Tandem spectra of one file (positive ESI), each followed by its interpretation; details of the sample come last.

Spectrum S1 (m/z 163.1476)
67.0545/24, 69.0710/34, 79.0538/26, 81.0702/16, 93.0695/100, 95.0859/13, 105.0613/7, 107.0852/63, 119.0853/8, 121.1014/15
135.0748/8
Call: Ion formula C12H19+; adduct and structure open. RT = 21.1 min.
Peak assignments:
- m/z 67.0545 C5H7+ (loss of C7H12)
- m/z 69.0710 C5H9+ (loss of C7H10)
- m/z 79.0538 C6H7+ (loss of C6H12)
- m/z 81.0702 C6H9+ (loss of C6H10)
- m/z 93.0695 C7H9+ (loss of C5H10)
- m/z 95.0859 C7H11+ (loss of C5H8)
- m/z 107.0852 C8H11+ (loss of C4H8)
- m/z 119.0853 C9H11+ (loss of C3H8)
- m/z 121.1014 C9H13+ (loss of C3H6)

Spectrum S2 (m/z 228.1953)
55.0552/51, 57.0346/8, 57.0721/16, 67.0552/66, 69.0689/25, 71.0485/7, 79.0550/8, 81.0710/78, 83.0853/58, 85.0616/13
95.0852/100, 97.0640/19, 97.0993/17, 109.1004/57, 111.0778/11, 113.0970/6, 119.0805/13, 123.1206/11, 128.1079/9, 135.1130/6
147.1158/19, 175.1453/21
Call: Ion formula C13H26NO2+; adduct and structure open. RT = 22.4 min.
Peak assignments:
- m/z 55.0552 C4H7+ (loss of C9H19NO2)
- m/z 57.0346 C3H5O+ (loss of C10H21NO)
- m/z 67.0552 C5H7+ (loss of C8H19NO2)
- m/z 69.0689 C5H9+ (loss of C8H17NO2)
- m/z 71.0485 C4H7O+ (loss of C9H19NO)
- m/z 79.0550 C6H7+ (loss of C7H19NO2)
- m/z 81.0710 C6H9+ (loss of C7H17NO2)
- m/z 83.0853 C6H11+ (loss of C7H15NO2)
- m/z 95.0852 C7H11+ (loss of C6H15NO2)
- m/z 97.0640 C6H9O+ (loss of C7H17NO)
- m/z 97.0993 C7H13+ (loss of C6H13NO2)
- m/z 109.1004 C8H13+ (loss of C5H13NO2)
- m/z 113.0970 C7H13O+ (loss of C6H13NO)
- m/z 128.1079 C7H14NO+ (loss of C6H12O)
- m/z 147.1158 C11H15+ (loss of C2H11NO2)

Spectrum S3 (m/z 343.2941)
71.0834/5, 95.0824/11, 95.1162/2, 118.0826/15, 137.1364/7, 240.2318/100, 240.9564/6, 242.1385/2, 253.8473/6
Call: Ion formula C19H39N2O3+; adduct and structure open. Likely class: Carboxylic acids and derivatives. RT = 23.9 min.
Peak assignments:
- m/z 240.2318 C15H30NO+ (loss of C4H9NO2)

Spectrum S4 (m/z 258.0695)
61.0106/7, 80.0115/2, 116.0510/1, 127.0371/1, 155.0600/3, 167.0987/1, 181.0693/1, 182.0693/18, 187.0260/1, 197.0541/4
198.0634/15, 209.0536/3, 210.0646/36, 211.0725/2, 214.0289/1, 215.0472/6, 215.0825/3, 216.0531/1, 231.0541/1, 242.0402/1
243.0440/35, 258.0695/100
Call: Ion C13H12N3OS+, likely [M+H]+ of C13H11N3OS; structure open. RT = 22.6 min.
Peak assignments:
- m/z 61.0106 C2H5S+ (loss of C11H7N3O)
- m/z 80.0115 C4H2NO+ (loss of C9H10N2S)
- m/z 155.0600 C10H7N2+ (loss of C3H5NOS)
- m/z 182.0693 C11H8N3+ (loss of C2H4OS)
- m/z 210.0646 C12H8N3O+ (loss of CH4S)
- m/z 258.0695 C13H12N3OS+ (precursor)

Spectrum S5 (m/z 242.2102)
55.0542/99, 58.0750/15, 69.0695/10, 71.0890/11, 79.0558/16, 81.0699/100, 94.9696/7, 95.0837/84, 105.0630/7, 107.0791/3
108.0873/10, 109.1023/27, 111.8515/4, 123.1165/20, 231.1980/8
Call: Ion formula C14H28NO2+; adduct and structure open. RT = 24.5 min.
Peak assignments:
- m/z 55.0542 C4H7+ (loss of C10H21NO2)
- m/z 69.0695 C5H9+ (loss of C9H19NO2)
- m/z 79.0558 C6H7+ (loss of C8H21NO2)
- m/z 81.0699 C6H9+ (loss of C8H19NO2)
- m/z 95.0837 C7H11+ (loss of C7H17NO2)
- m/z 109.1023 C8H13+ (loss of C6H15NO2)
- m/z 123.1165 C9H15+ (loss of C5H13NO2)

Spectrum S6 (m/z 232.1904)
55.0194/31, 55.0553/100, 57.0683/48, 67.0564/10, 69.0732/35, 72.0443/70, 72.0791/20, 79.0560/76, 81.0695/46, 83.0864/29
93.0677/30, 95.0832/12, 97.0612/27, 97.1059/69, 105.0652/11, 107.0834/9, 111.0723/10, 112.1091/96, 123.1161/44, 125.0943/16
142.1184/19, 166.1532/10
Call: Ion formula C12H26NO3+; adduct and structure open. RT = 20.2 min.
Peak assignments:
- m/z 55.0194 C3H3O+ (loss of C9H23NO2)
- m/z 55.0553 C4H7+ (loss of C8H19NO3)
- m/z 57.0683 C4H9+ (loss of C8H17NO3)
- m/z 72.0443 C3H6NO+ (loss of C9H20O2)
- m/z 72.0791 C4H10N+ (loss of C8H16O3)
- m/z 79.0560 C6H7+ (loss of C6H19NO3)
- m/z 81.0695 C6H9+ (loss of C6H17NO3)
- m/z 83.0864 C6H11+ (loss of C6H15NO3)
- m/z 123.1161 C9H15+ (loss of C3H11NO3)
- m/z 125.0943 C8H13O+ (loss of C4H13NO2)

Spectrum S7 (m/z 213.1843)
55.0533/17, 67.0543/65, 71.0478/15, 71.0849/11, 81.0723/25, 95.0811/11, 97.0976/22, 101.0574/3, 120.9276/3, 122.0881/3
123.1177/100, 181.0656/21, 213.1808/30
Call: Ion formula C13H25O2+; adduct and structure open. RT = 22.3 min.
Peak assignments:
- m/z 55.0533 C4H7+ (loss of C9H18O2)
- m/z 67.0543 C5H7+ (loss of C8H18O2)
- m/z 71.0478 C4H7O+ (loss of C9H18O)
- m/z 71.0849 C5H11+ (loss of C8H14O2)
- m/z 123.1177 C9H15+ (loss of C4H10O2)

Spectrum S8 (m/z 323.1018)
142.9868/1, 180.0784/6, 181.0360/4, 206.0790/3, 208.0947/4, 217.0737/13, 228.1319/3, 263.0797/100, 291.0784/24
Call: Ion C18H15N2O4+, likely [M+H]+ of C18H14N2O4; structure open. RT = 21.5 min.
Peak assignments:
- m/z 217.0737 C15H9N2+ (loss of C3H6O4)
- m/z 263.0797 C16H11N2O2+ (loss of C2H4O2)
- m/z 291.0784 C17H11N2O3+ (loss of CH4O)

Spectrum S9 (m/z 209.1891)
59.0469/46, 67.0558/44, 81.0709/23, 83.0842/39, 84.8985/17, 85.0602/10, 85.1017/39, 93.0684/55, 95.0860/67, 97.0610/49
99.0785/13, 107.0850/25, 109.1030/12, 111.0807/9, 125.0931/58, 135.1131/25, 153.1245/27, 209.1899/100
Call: Ion formula C14H25O+; adduct and structure open. RT = 24.7 min.
Peak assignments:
- m/z 67.0558 C5H7+ (loss of C9H18O)
- m/z 81.0709 C6H9+ (loss of C8H16O)
- m/z 83.0842 C6H11+ (loss of C8H14O)
- m/z 85.1017 C6H13+ (loss of C8H12O)
- m/z 93.0684 C7H9+ (loss of C7H16O)
- m/z 95.0860 C7H11+ (loss of C7H14O)
- m/z 99.0785 C6H11O+ (loss of C8H14)
- m/z 107.0850 C8H11+ (loss of C6H14O)
- m/z 111.0807 C7H11O+ (loss of C7H14)
- m/z 209.1899 C14H25O+ (precursor)

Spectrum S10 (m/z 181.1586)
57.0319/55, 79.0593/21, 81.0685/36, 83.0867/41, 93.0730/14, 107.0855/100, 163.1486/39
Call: Ion formula C12H21O+; adduct and structure open. RT = 21.1 min.
Peak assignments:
- m/z 57.0319 C3H5O+ (loss of C9H16)
- m/z 81.0685 C6H9+ (loss of C6H12O)
- m/z 83.0867 C6H11+ (loss of C6H10O)
- m/z 107.0855 C8H11+ (loss of C4H10O)
- m/z 163.1486 C12H19+ (loss of H2O)

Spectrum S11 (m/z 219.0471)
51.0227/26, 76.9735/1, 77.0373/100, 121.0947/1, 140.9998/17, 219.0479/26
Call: Diphenylsulfone, O=S(=O)(c1ccccc1)c1ccccc1; C12H10O2S, [M+H]+. No standard was run. Likely class: Benzene and substituted derivatives. RT = 21.0 min.
Structure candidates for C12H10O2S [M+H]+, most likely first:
- Diphenylsulfone, O=S(=O)(c1ccccc1)c1ccccc1: 93%
- none of these: 7%
Peak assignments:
- m/z 51.0227 C4H3+ (loss of C8H8O2S)
- m/z 77.0373 C6H5+ phenyl
- m/z 140.9998 C6H5O2S+ (loss of C6H6)
- m/z 219.0479 C12H11O2S+ (precursor)

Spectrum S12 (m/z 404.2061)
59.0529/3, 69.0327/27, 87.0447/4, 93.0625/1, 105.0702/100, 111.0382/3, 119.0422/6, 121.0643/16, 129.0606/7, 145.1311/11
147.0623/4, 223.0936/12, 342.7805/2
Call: Ion C22H30NO6+, likely [M+NH4]+ of C22H26O6; structure open. RT = 23.9 min.
Structure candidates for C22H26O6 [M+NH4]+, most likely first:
- Cc1ccc(C2OC3COC(c4ccc(C)cc4)OC3C(C(O)CO)O2)cc1: 43%
- Cc1ccc(C2OCC(C(O)C(O)C3COC(c4ccc(C)cc4)O3)O2)cc1: 9%
- Cc1ccccc1C1OC2COC(c3ccccc3C)OC2C(C(O)CO)O1: 4%
- Cc1ccc(C2OCC(C3OC(c4ccc(C)cc4)OC3C(O)CO)O2)cc1: 3%
- none of these: 41%
Peak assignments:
- m/z 69.0327 C4H5O+
- m/z 105.0702 C8H9+
- m/z 121.0643 C8H9O+
- m/z 223.0936 C12H15O4+ (loss of C10H15NO2)

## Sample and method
Source: Streptomyces sp.
Mass spectrometer: 6530A Q-TOF LC/MS
Run details: latitude and longitude as deposited: 26.59 N, 102.03 W
Data set: Mexican Actinobacterial Isolates
Repository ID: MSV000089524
